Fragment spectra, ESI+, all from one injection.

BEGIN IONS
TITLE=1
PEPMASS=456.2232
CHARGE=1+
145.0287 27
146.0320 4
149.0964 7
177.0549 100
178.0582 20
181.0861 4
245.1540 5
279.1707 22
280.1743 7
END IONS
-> Unassigned. Observed at 200 s.

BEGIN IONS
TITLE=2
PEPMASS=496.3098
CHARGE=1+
90.0373 7 C3H8NS+
98.0602 14 C5H8NO+
104.1071 5 C5H14NO+
108.0479 100 C3H10NOS+
130.0653 7 C9H8N+
209.1326 4 C16H17+
227.1433 5 C16H19O+
317.2266 8 C24H29+ loss of C3H17NO5S
335.2373 13 C24H31O+ loss of C3H15NO4S
353.2480 7 C24H33O2+ loss of C3H13NO3S
378.2796 9 C26H36NO+ loss of CH10O4S
396.2901 11 C26H38NO2+ loss of CH8O3S
414.3007 29 C26H40NO3+ loss of CH6O2S
415.3040 8
432.3114 8 C26H42NO4+ loss of CH4OS
478.2991 10 C27H44NO4S+ loss of H2O
496.3098 5 C27H46NO5S+ precursor
END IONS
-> The ion is C27H46NO5S+. Estimated probability 0.99. Observed at 204 s.

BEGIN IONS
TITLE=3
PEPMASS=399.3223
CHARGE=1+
60.0813 26 C3H10N+
67.0547 16 C5H7+
69.0703 19 C5H9+
70.0655 29 C4H8N+
72.0811 100 C4H10N+
81.0702 50 C6H9+
85.0286 73 C4H5O2+
86.0966 16 C5H12N+
93.0700 23 C7H9+
95.0856 40 C7H11+
107.0857 25 C8H11+
109.1014 24 C8H13+
119.0856 16 C9H11+
121.1013 24 C9H13+
126.0219 14
133.1015 16 C10H13+
135.1169 22 C10H15+
145.1013 17 C11H13+
159.1171 15 C12H15+
191.0705 15 C11H11O3+
217.0974 30
288.1349 17
346.2744 24 C22H36NO2+ loss of 2 H2O + NH3
363.3015 42 C22H39N2O2+ loss of 2 H2O
364.2855 20 C22H38NO3+ loss of H2O + NH3
364.3032 16
381.3118 69 C22H41N2O3+ loss of H2O
399.3212 20 C22H43N2O4+ precursor
END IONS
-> C22H43N2O4+; most likely C22H42N2O4 as [M+H]+. No structure assigned. Estimated probability 0.87. Observed at 208 s.

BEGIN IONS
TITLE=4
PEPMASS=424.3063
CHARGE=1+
67.0546 39 C5H7+
81.0701 55 C6H9+
83.0858 27 C6H11+
84.0810 28
85.0650 27 C5H9O+
93.0701 31 C7H9+
95.0856 51 C7H11+
97.1013 51 C7H13+
107.0857 57 C8H11+
109.1013 35 C8H13+
121.1013 34 C9H13+
125.0963 83 C8H13O+
126.0222 27
135.1169 33 C10H15+
145.0286 30 C9H5O2+
147.0442 37 C9H7O2+
147.1171 29 C11H15+
159.1170 30 C12H15+
161.1327 27 C12H17+
177.0548 92 C10H9O3+
189.1122 65 C9H17O4+
203.1279 34 C10H19O4+
275.2013 28 C18H27O2+ loss of C6H15NO3
277.2165 100 C18H29O2+ loss of C6H13NO3
291.2321 27 C19H31O2+ loss of C5H11NO3
293.2477 26 C19H33O2+ loss of C5H9NO3
353.2477 70 C24H33O2+ loss of H9NO3
371.2584 95 C24H35O3+ loss of 2 H2O + NH3
END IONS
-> The ion is C24H42NO5+. Estimated probability 0.99. Observed at 214 s.

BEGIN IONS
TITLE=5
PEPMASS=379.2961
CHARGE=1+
67.0546 13 C5H7+
69.0703 7 C5H9+
70.0655 42 C4H8N+
72.0811 100 C4H10N+
79.0545 9 C6H7+
81.0701 16 C6H9+
93.0700 12 C7H9+
95.0856 12 C7H11+
98.0602 7 C5H8NO+
105.0700 8 C8H9+
107.0857 8 C8H11+
109.1014 7 C8H13+
119.0857 9 C9H11+
121.1013 8 C9H13+
131.0857 10 C10H11+
133.1013 8 C10H13+
136.1123 7 C9H14N+
145.1014 7 C11H13+
147.0807 8 C10H11O+
229.1954 10 C17H25+ loss of C5H14N2O3
257.1903 19
328.2639 8
344.2588 17 C22H34NO2+ loss of H2O + NH3
346.2745 30
361.2854 39 C22H37N2O2+ loss of H2O
362.2888 9
363.3010 67
379.2961 21 C22H39N2O3+ precursor
END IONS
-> Tentative composition C22H39N2O3+. Estimated probability 0.89. Observed at 235 s.

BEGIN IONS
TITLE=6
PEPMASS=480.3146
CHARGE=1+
75.0266 100 C3H7S+
92.0529 17 C3H10NS+
108.0479 4
209.1326 9 C16H17+
227.1432 8 C16H19O+
235.1484 5
253.1590 4
317.2267 13 C24H29+ loss of C3H17NO4S
335.2372 22 C24H31O+ loss of C3H15NO3S
336.2406 6
353.2478 6 C24H33O2+ loss of C3H13NO2S
426.2827 7
444.2937 10 C27H42NO2S+ loss of 2 H2O
462.3040 11 C27H44NO3S+ loss of H2O
480.3148 4 C27H46NO4S+ precursor
END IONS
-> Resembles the [M+H]+ spectrum of a known compound (CSCCNC1CCC2(C)C(C1)CC(O)C1C2CC(O)C2(C)C(C(C)CCC(=O)O)CCC12, m/z 482.3299); the precursor differs by -H2. Ion C27H46NO4S+, neutral C27H45NO4S. The scaffold is a hypothesis. Observed at 240 s.

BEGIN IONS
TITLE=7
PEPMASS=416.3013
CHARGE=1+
60.0813 19 C3H10N+
67.0547 4 C5H7+
69.0703 5 C5H9+
81.0701 10 C6H9+
83.0858 5 C6H11+
85.0286 100 C4H5O2+
86.0320 5
95.0857 11 C7H11+
107.0857 7 C8H11+
109.1013 17 C8H13+
118.0865 4 C5H12NO2+
119.0856 4 C9H11+
121.1014 9 C9H13+
126.0222 5
133.1014 4 C10H13+
135.1169 6 C10H15+
144.1020 4 C7H14NO2+
177.1640 5 C13H21+
249.1390 5
259.1908 13 C14H27O4+ loss of C8H15NO2
299.0312 7
397.3095 5
400.3053 4
416.3010 25 C22H42NO6+ precursor
END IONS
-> [M+H]+ of CAR 15:1;O2, C22H41NO6 (rule-based lipid annotation). Observed at 250 s.

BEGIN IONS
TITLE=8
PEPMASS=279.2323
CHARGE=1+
67.0546 29 C5H7+
69.0702 5 C5H9+
79.0544 5 C6H7+
81.0701 40 C6H9+ loss of C12H22O2
93.0700 7 C7H9+ loss of C11H22O2
95.0856 38 C7H11+ loss of C11H20O2
107.0857 5 C8H11+ loss of C10H20O2
109.1013 16 C8H13+ loss of C10H18O2
121.1012 8 C9H13+ loss of C9H18O2
123.1169 9 C9H15+ loss of C9H16O2
127.0755 10 C7H11O2+ loss of C11H20
131.0857 4 C10H11+ loss of C8H20O2
135.1170 5 C10H15+ loss of C8H16O2
137.0963 6 C9H13O+ loss of C9H18O
137.1327 7 C10H17+ loss of C8H14O2
149.0235 6
149.0963 100 C10H13O+ loss of C8H18O
150.0997 6
173.1325 5
219.0575 4
245.1538 40
261.2216 4 C18H29O+ loss of H2O
263.1645 5
279.2322 20 C18H31O2+ precursor
END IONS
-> The ion is C18H31O2+. Estimated probability 1.00. Observed at 253 s.

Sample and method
Organism: Mus musculus
Acquired on: Q Exactive
Method: C18 positive mode DDA Q Exactive
Material: feces
Study: Maternal Infant Mouse Antibiotics
